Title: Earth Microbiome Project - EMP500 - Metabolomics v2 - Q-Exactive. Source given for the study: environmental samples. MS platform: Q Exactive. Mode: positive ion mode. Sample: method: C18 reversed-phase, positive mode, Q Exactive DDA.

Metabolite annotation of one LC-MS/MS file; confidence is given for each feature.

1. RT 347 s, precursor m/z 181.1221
+++ [> 33 %]: 121.1012 [C9H13+ (C2H4O2 lost)] | ++ [8–33 %]: 93.0699 [C7H9+ (C4H8O2 lost)], 119.0856 [C9H11+ (C2H6O2 lost)], 135.1168 [C10H15+ (CH2O2 lost)], 163.1118 [C11H15O+ (H2O lost)] | + [≤ 8 %]: 67.0546 [C5H7+], 79.0544 [C6H7+], 81.0700 [C6H9+], 107.0855 [C8H11+ (C3H6O2 lost)], 145.1012 [C11H13+ (2 H2O lost)], 181.1221 [precursor]
ID: Ion C11H17O2+, likely [M+H]+ of C11H16O2; structure open. Estimated probability 0.90.

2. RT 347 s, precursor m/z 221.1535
+++ [> 33 %]: 107.0856 [C8H11+], 161.1326 [C12H17+ (C2H4O2 lost)], 221.1537 [precursor] | ++ [8–33 %]: 81.0701 [C6H9+], 93.0699 [C7H9+], 95.0855 [C7H11+], 105.0699 [C8H9+], 119.0856 [C9H11+], 133.1012 [C10H13+ (C4H8O2 lost)], 159.1170 [C12H15+ (C2H6O2 lost)], 165.0910 [C10H13O2+ (C4H8 lost)], 175.1481 [C13H19+ (CH2O2 lost)], 185.1325 [C14H17+ (2 H2O lost)], 203.1431 [C14H19O+ (H2O lost)]
ID: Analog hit: Walleminone | C=C1CC(O)C(O)C(C)C(=O)CC2C1CC2(C)C | [M+H-H2O]+ | delta -14.0157 | -CH2. 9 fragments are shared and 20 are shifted. That gives C14H21O2+. Treat the relationship as a lead only.

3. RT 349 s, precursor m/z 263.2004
+++ [> 33 %]: 81.0700 [C6H9+], 95.0855 [C7H11+], 107.0855 [C8H11+], 121.1012 [C9H13+], 149.1325 [C11H17+], 263.2007 [precursor] | ++ [8–33 %]: 93.0699 [C7H9+], 109.1012 [C8H13+], 133.1012 [C10H13+], 135.1168 [C10H15+], 147.1169 [C11H15+], 151.1117 [C10H15O+], 227.1796 [C17H23+ (2 H2O lost)], 245.1900 [C17H25O+ (H2O lost)]
ID: The ion is C17H27O2+. Estimated probability 1.00.

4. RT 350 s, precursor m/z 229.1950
+++ [> 33 %]: 229.1951 [precursor] | ++ [8–33 %]: 95.0856 [C7H11+], 119.0856 [C9H11+], 121.1012 [C9H13+], 133.1012 [C10H13+ (C7H12 lost)], 135.1168 [C10H15+ (C7H10 lost)], 147.1169 [C11H15+ (C6H10 lost)], 159.1170 [C12H15+ (C5H10 lost)], 173.1326 [C13H17+ (C4H8 lost)] | + [≤ 8 %]: 81.0701 [C6H9+], 105.0699 [C8H9+], 107.0855 [C8H11+], 145.1012 [C11H13+ (C6H12 lost)], 187.1481 [C14H19+ (C3H6 lost)]
ID: The ion is C17H25+. Estimated probability 0.99.

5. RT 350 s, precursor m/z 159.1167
+++ [> 33 %]: 159.1169 [precursor] | ++ [8–33 %]: 117.0699 [C9H9+ (C3H6 lost)], 131.0856 [C10H11+ (C2H4 lost)], 144.0934 [C11H12+•] | + [≤ 8 %]: 67.0546 [C5H7+ (C7H8 lost)], 91.0542 [C7H7+ (C5H8 lost)], 95.0856 [C7H11+ (C5H4 lost)], 105.0699 [C8H9+ (C4H6 lost)], 119.0857 [C9H11+ (C3H4 lost)], 129.0699 [C10H9+ (C2H6 lost)], 130.0779, 157.1014
ID: The ion is C12H15+. Estimated probability 1.00.

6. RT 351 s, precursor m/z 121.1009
+++ [> 33 %]: 79.0544 [C6H7+ (C3H6 lost)], 93.0699 [C7H9+ (C2H4 lost)], 121.1012 [precursor] | ++ [8–33 %]: 67.0546 [C5H7+ (C4H6 lost)], 91.0543 [C7H7+ (C2H6 lost)], 95.0492, 105.0699 [C8H9+ (CH4 lost)] | + [≤ 8 %]: 55.0547 [C4H7+ (C5H6 lost)], 103.0542
ID: The ion is C9H13+. Estimated probability 1.00.

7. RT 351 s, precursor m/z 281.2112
+++ [> 33 %]: 69.0702 [C5H9+], 81.0701 [C6H9+], 83.0857 [C6H11+], 93.0699 [C7H9+], 95.0855 [C7H11+], 107.0855 [C8H11+], 109.1013 [C8H13+], 121.1010 [C9H13+], 123.1168 [C9H15+], 133.1011 [C10H13+], 147.1168 [C11H15+], 151.1116 [C10H15O+], 245.1899 [C17H25O+ (2 H2O lost)], 263.2014 [C17H27O2+ (H2O lost)]
ID: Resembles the [M+H-2H2O]+ spectrum of FA 18:2;O3 (m/z 293.2111); the precursor differs by -C. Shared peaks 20, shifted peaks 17. Ion formula C17H29O3+. The scaffold is a hypothesis.

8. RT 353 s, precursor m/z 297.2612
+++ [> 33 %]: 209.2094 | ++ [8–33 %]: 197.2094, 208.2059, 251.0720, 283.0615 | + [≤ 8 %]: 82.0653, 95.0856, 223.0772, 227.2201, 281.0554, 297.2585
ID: Unknown.

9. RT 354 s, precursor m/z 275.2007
+++ [> 33 %]: 275.2009 [precursor] | ++ [8–33 %]: 81.0701 [C6H9+], 91.0543 [C7H7+], 93.0700 [C7H9+], 95.0856 [C7H11+], 105.0699 [C8H9+], 107.0856 [C8H11+], 109.1012 [C8H13+], 119.0856 [C9H11+], 133.1012 [C10H13+], 145.1013 [C11H13+], 147.1171 [C11H15+], 161.1326 [C12H17+], 173.1324 [C13H17+]
ID: The ion is C18H27O2+. Estimated probability 1.00.

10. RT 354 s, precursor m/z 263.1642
+++ [> 33 %]: 149.0961 [C10H13O+] | ++ [8–33 %]: 79.0544 [C6H7+], 81.0700 [C6H9+], 93.0700 [C7H9+], 95.0855 [C7H11+], 107.0855 [C8H11+], 121.1012 [C9H13+], 133.0648 [C9H9O+], 135.1167 [C10H15+], 263.1642 [precursor] | + [≤ 8 %]: 67.0546 [C5H7+], 109.1012 [C8H13+], 133.1012 [C10H13+], 193.0860 [C11H13O3+ (C5H10 lost)]
ID: Ion C16H23O3+, likely [M+H]+ of C16H22O3; structure open. Estimated probability 0.83.

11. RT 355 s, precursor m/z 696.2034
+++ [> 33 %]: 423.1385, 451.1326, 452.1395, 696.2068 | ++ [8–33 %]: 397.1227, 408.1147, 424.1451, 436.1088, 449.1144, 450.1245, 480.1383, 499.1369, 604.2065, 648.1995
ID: Not annotated.

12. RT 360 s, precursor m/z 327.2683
+++ [> 33 %]: 199.1480 [C15H19+], 309.2572 [C23H33+ (H2O lost)], 327.2683 [precursor] | ++ [8–33 %]: 81.0700 [C6H9+], 95.0855 [C7H11+], 105.0698 [C8H9+], 107.0855 [C8H11+], 109.1012 [C8H13+], 147.1168 [C11H15+], 157.1012 [C12H13+], 171.1168 [C13H15+], 201.1635 [C15H21+], 213.1637 [C16H21+], 215.1794 [C16H23+]
ID: The ion is C23H35O+. Estimated probability 0.99.
Structure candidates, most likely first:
  C#CC(C)C1CCC2C3CC=C4CC(O)CCC4(C)C3CCC12C as [M+H]+ 8%
  C=C1C=CCC23CCC4C(CCC5CC(O)CCC54C)C2CCC13 as [M+H]+ 4%
  CC12CCC(O)CC1=CCC1C2CCC2(C)C(CCCC=O)CCC12 as [M+H-H2O]+ 3%
  none of these 85%

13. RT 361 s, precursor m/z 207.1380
+++ [> 33 %]: 81.0700 [C6H9+], 95.0855 [C7H11+], 105.0699 [C8H9+], 119.0855 [C9H11+ (C4H8O2 lost)], 147.1168 [C11H15+ (C2H4O2 lost)], 151.0753 [C9H11O2+ (C4H8 lost)], 165.1274 [C11H17O+ (C2H2O lost)], 179.1430 [C12H19O+ (CO lost)], 207.1379 [precursor] | ++ [8–33 %]: 93.0699 [C7H9+], 109.0648 [C7H9O+ (C6H10O lost)], 123.0804 [C8H11O+ (C5H8O lost)], 161.1325 [C12H17+ (CH2O2 lost)], 189.1275 [C13H17O+ (H2O lost)]
ID: The ion is C13H19O2+. Estimated probability 1.00.

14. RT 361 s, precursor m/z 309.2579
+++ [> 33 %]: 309.2571 [precursor] | ++ [8–33 %]: 81.0700 [C6H9+], 95.0855 [C7H11+], 107.0855 [C8H11+], 199.1482 [C15H19+], 215.1793 [C16H23+ (C7H10 lost)], 281.1059 | + [≤ 8 %]: 105.0699 [C8H9+], 109.1013 [C8H13+], 121.1012 [C9H13+], 145.1011 [C11H13+], 147.1169 [C11H15+], 201.1638 [C15H21+], 213.1634 [C16H21+ (C7H12 lost)]
ID: The ion is C23H33+. Another ion of the same compound would help confirm this. Estimated probability 0.96.

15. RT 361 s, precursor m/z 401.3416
+++ [> 33 %]: 383.3310 [C27H43O+ (H2O lost)] | ++ [8–33 %]: 69.0703 [C5H9+], 81.0700 [C6H9+], 95.0856 [C7H11+], 107.0856 [C8H11+], 109.1013 [C8H13+], 115.0366, 145.1013 [C11H13+], 147.1169 [C11H15+], 149.0962 [C10H13O+], 159.1170 [C12H15+], 271.2055 [C19H27O+], 365.3209 [C27H41+ (2 H2O lost)], 401.3419 [precursor]
ID: The ion is C27H45O2+. Estimated probability 1.00.
Structure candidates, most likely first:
  Colestolone, CC(C)CCCC(C)C1CC(=O)C2=C3CCC4CC(O)CCC4(C)C3CCC21C as [M+H]+ 20%
  CC(C)=CCCC(C)C1CCC2C3C(O)CC4CC(O)CCC4(C)C3CC(O)C12C as [M+H-H2O]+ 8%
  cholesta-5,7-dien-3beta,25-diol, CC(CCCC(C)(C)O)C1CCC2C3=CC=C4CC(O)CCC4(C)C3CCC21C as [M+H]+ 6%
  Calcidiol, C=C1CCC(O)CC1=CC=C1CCCC2(C)C1CCC2C(C)CCCC(C)(C)O as [M+H]+ 5%
  25-epoxycholesterol, CC(CCC1OC1(C)C)C1CCC2C3CC=C4CC(O)CCC4(C)C3CCC12C as [M+H]+ 5%
  none of these 56%

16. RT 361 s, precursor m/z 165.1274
+++ [> 33 %]: 165.1275 [precursor] | ++ [8–33 %]: 95.0492 [C6H7O+ (C5H10 lost)], 109.0648 [C7H9O+ (C4H8 lost)] | + [≤ 8 %]: 57.0704 [C4H9+], 67.0546 [C5H7+ (C6H10O lost)], 69.0701 [C5H9+ (C6H8O lost)], 79.0543 [C6H7+ (C5H10O lost)], 81.0700 [C6H9+ (C5H8O lost)], 85.0649 [C5H9O+ (C6H8 lost)], 95.0855 [C7H11+ (C4H6O lost)]
ID: The ion is C11H17O+. Estimated probability 1.00.

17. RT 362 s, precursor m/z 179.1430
+++ [> 33 %]: 81.0700 [C6H9+ (C6H10O lost)], 95.0855 [C7H11+ (C5H8O lost)], 119.0855 [C9H11+ (C3H8O lost)], 179.1430 [precursor] | ++ [8–33 %]: 67.0546 [C5H7+], 91.0542 [C7H7+ (C5H12O lost)], 93.0699 [C7H9+ (C5H10O lost)], 105.0699 [C8H9+ (C4H10O lost)], 109.0648 [C7H9O+ (C5H10 lost)], 109.1012 [C8H13+ (C4H6O lost)], 123.0804 [C8H11O+ (C4H8 lost)], 133.1011 [C10H13+ (C2H6O lost)], 161.0962, 161.1326 [C12H17+ (H2O lost)]
ID: The ion is C12H19O+. Estimated probability 1.00.

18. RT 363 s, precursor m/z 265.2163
+++ [> 33 %]: 81.0700 [C6H9+], 95.0855 [C7H11+] | ++ [8–33 %]: 109.1012 [C8H13+], 123.1168 [C9H15+], 265.2167 [precursor] | + [≤ 8 %]: 67.0546 [C5H7+], 69.0702 [C5H9+], 93.0700 [C7H9+], 107.0855 [C8H11+], 135.1168 [C10H15+], 149.1324 [C11H17+]
ID: The ion is C17H29O2+. Estimated probability 1.00.

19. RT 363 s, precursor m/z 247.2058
+++ [> 33 %]: 229.1952 [C17H25+ (H2O lost)], 247.2057 [precursor] | ++ [8–33 %]: 81.0701 [C6H9+], 93.0699 [C7H9+], 95.0855 [C7H11+], 107.0855 [C8H11+], 121.1012 [C9H13+], 124.0870, 133.1012 [C10H13+], 135.1168 [C10H15+], 149.1325 [C11H17+ (C6H10O lost)], 159.1169 [C12H15+ (C5H12O lost)], 173.1325 [C13H17+ (C4H10O lost)], 187.1481 [C14H19+ (C3H8O lost)]
ID: The ion is C17H27O+. Estimated probability 1.00.
Structure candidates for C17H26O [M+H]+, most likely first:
  CC(=O)CC1(C)C2CC3(CC=C2C)C(C)CCC13 13%
  CCC=CCC=CCC=CCC=CCCC(C)=O (in silico) 3%
  none of these 84%

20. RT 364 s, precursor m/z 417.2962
+++ [> 33 %]: 106.0499 [C3H8NO3+], 145.0607 [C5H9N2O3+] | ++ [8–33 %]: 60.0449 [C2H6NO+], 94.0652 [C6H8N+], 116.0342 [C4H6NO3+], 148.0755 [C9H10NO+], 200.0916 [C9H14NO4+], 237.2215 [C16H29O+], 243.1498, 266.2477 [C17H32NO+], 312.2532 [C18H34NO3+], 381.2754 [C21H37N2O4+ (2 H2O lost)], 399.2852 [C21H39N2O5+ (H2O lost)] | + [≤ 8 %]: 245.1647
ID: Ion C21H41N2O6+, likely [M+H]+ of C21H40N2O6; structure open. Estimated probability 0.96.
Structure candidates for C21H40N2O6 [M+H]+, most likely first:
  CCCCCCCCCCCCCC(O)CC(=O)NCC(=O)NC(CO)C(=O)O (in silico) 15%
  CC(C)CCCCCCCCCCC(O)CC(=O)NCC(=O)NC(CO)C(=O)O (in silico) 6%
  none of these 79%

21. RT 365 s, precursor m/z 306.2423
+++ [> 33 %]: 121.0648 [C8H9O+], 138.0913 [C8H12NO+] | ++ [8–33 %]: 95.0856 [C7H11+], 180.1020 [C10H14NO2+], 181.1057, 306.2440 [precursor] | + [≤ 8 %]: 69.0702 [C5H9+], 81.0701 [C6H9+], 93.0700 [C7H9+]
ID: The ion is C19H32NO2+. Estimated probability 0.99.

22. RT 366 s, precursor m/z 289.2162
+++ [> 33 %]: 95.0856 [C7H11+], 147.1169 [C11H15+], 161.1325 [C12H17+], 289.2168 [precursor] | ++ [8–33 %]: 81.0701 [C6H9+], 105.0700 [C8H9+], 109.1012 [C8H13+], 119.0855 [C9H11+], 121.1011 [C9H13+], 133.1011 [C10H13+], 173.1324 [C13H17+], 207.1379 [C13H19O2+ (C6H10 lost)], 229.1952 [C17H25+ (C2H4O2 lost)], 271.2064 [C19H27O+ (H2O lost)]
ID: The ion is C19H29O2+. Estimated probability 1.00.

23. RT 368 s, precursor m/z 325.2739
+++ [> 33 %]: 57.0704 [C4H9+], 69.0702 [C5H9+], 81.0700 [C6H9+], 83.0857 [C6H11+], 95.0855 [C7H11+], 109.1012 [C8H13+], 121.1012 [C9H13+], 125.0597 [C7H9O2+], 325.2731 [precursor] | ++ [8–33 %]: 97.1012 [C7H13+], 107.0855 [C8H11+], 115.0390, 123.1168 [C9H15+], 307.2634 [C20H35O2+ (H2O lost)]
ID: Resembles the [M+H]+ spectrum of FA 16:1 (m/z 255.2319); the precursor differs by +C4H6O. (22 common, 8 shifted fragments) That gives C20H36O3 ([M+H]+). Treat the relationship as a lead only.

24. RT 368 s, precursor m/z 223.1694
+++ [> 33 %]: 95.0856 [C7H11+], 107.0856 [C8H11+], 109.1012 [C8H13+], 149.1326 [C11H17+ (C3H6O2 lost)], 223.1692 [precursor] | ++ [8–33 %]: 67.0546 [C5H7+], 81.0701 [C6H9+], 83.0857 [C6H11+], 93.0700 [C7H9+], 121.1012 [C9H13+], 147.1169 [C11H15+ (C3H8O2 lost)], 177.1638 [C13H21+ (CH2O2 lost)], 187.1481 [C14H19+ (2 H2O lost)], 205.1588 [C14H21O+ (H2O lost)]
ID: The ion is C14H23O2+. Estimated probability 1.00.

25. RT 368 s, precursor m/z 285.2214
+++ [> 33 %]: 131.0856 [C10H11+], 145.1012 [C11H13+], 159.1169 [C12H15+], 173.1326 [C13H17+], 285.2209 [precursor] | ++ [8–33 %]: 69.0702 [C5H9+], 81.0701 [C6H9+], 95.0856 [C7H11+], 117.0700 [C9H9+], 147.1170 [C11H15+], 157.1012 [C12H13+], 171.1170 [C13H15+], 185.1326 [C14H17+], 267.2105 [C20H27+ (H2O lost)]
ID: The ion is C20H29O+. Estimated probability 1.00.

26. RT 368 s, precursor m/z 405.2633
+++ [> 33 %]: 181.0859 [C10H13O3+], 387.2534 [C24H35O4+ (H2O lost)] | ++ [8–33 %]: 81.0701 [C6H9+], 107.0852 [C8H11+], 109.1014 [C8H13+], 123.1169 [C9H15+], 151.1120 [C10H15O+], 187.1481 [C14H19+], 205.1582 [C14H21O+], 237.1481 [C14H21O3+], 337.1736, 359.2571 [C23H35O3+ (CH2O2 lost)], 369.2434 [C24H33O3+ (2 H2O lost)], 405.2616 [precursor]
ID: The ion is C24H37O5+. Estimated probability 0.98.

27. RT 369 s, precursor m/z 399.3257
+++ [> 33 %]: 95.0855 [C7H11+], 135.1168 [C10H15+], 147.1168 [C11H15+], 161.1325 [C12H17+], 399.3260 [precursor] | ++ [8–33 %]: 81.0701 [C6H9+], 107.0856 [C8H11+], 109.1012 [C8H13+], 119.0855 [C9H11+], 121.1012 [C9H13+], 133.1012 [C10H13+], 149.1326 [C11H17+], 175.1483 [C13H19+], 189.1638 [C14H21+]
ID: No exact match. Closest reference: ChenoDeoxyCholic acid, CC(CCC(=O)O)C1CCC2C3C(O)CC4CC(O)CCC4(C)C3CCC12C ([M+H-2H2O]+ 357.2788), shifted by +42.0470 (+C3H6). 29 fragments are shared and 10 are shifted. Ion formula C27H43O2+.

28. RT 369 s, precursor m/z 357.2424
+++ [> 33 %]: 81.0701 [C6H9+], 95.0855 [C7H11+], 107.0855 [C8H11+], 109.1012 [C8H13+], 119.0855 [C9H11+], 121.1012 [C9H13+], 133.1012 [C10H13+], 135.1168 [C10H15+], 147.1168 [C11H15+], 149.1326 [C11H17+], 161.1325 [C12H17+], 215.1795 [C16H23+], 247.1693 [C16H23O2+], 357.2398 [precursor]
ID: The ion is C23H33O3+. Another ion of the same compound would help confirm this. Estimated probability 0.93.

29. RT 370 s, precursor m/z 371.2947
+++ [> 33 %]: 371.2945 [precursor] | ++ [8–33 %]: 81.0701 [C6H9+], 95.0855 [C7H11+], 107.0855 [C8H11+], 109.1012 [C8H13+], 121.1012 [C9H13+], 133.1012 [C10H13+], 135.1169 [C10H15+], 147.1168 [C11H15+], 149.1325 [C11H17+], 161.1325 [C12H17+], 215.1795 [C16H23+], 235.1693 [C15H23O2+], 261.1848 [C17H25O2+]
ID: The ion is C25H39O2+. Estimated probability 1.00.

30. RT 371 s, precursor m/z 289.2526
+++ [> 33 %]: 95.0855 [C7H11+], 147.1168 [C11H15+], 161.1325 [C12H17+], 289.2521 [precursor] | ++ [8–33 %]: 69.0702 [C5H9+], 81.0700 [C6H9+], 105.0699 [C8H9+], 109.1013 [C8H13+], 119.0855 [C9H11+], 121.1012 [C9H13+], 133.1011 [C10H13+], 145.1012 [C11H13+], 159.1169 [C12H15+], 247.2055 [C17H27O+ (C3H6 lost)]
ID: The ion is C20H33O+. Estimated probability 1.00.

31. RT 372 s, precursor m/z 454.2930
+++ [> 33 %]: 313.2737 [C19H37O3+] | ++ [8–33 %]: 57.0704 [C4H9+], 62.0605 [C2H8NO+], 71.0859 [C5H11+], 155.0105 [C3H8O5P+], 282.2790 [C18H36NO+] | + [≤ 8 %]: 81.0701 [C6H9+], 83.0856 [C6H11+], 85.1013 [C6H13+], 95.0855 [C7H11+], 393.2398 [C19H38O6P+ (C2H7NO lost)]
ID: [M+H]+ of LPE 16:0, C21H44NO7P (rule-based lipid annotation). Branching and the place of the chain on the backbone are not determined.

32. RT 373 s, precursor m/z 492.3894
+++ [> 33 %]: 69.0701 [C5H9+], 89.0598, 107.0854 [C8H11+], 109.1011 [C8H13+], 121.1011 [C9H13+], 133.0858, 135.1168 [C10H15+], 163.1481 [C12H19+], 195.1225 [C8H19O5+], 219.2107 [C16H27+], 239.1489 [C10H23O6+] | ++ [8–33 %]: 95.0855 [C7H11+], 149.1327 [C11H17+], 151.0968 [C6H15O4+]
ID: Ion C26H54NO7+, likely [M+NH4]+ of C26H50O7; structure open. Estimated probability 0.93.

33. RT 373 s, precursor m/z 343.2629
+++ [> 33 %]: 81.0701 [C6H9+], 91.0543 [C7H7+], 93.0700 [C7H9+], 101.0599 [C5H9O2+], 117.0698 [C9H9+], 119.0855 [C9H11+], 131.0857 [C10H11+], 143.0856 [C11H11+], 157.1014 [C12H13+], 169.1011 [C13H13+], 171.1168 [C13H15+], 293.2265 [C22H29+ (CH6O2 lost)], 311.2372 [C22H31O+ (CH4O lost)], 343.2623 [precursor]
ID: Ion formula probably C23H35O2+. Estimated probability 0.90.
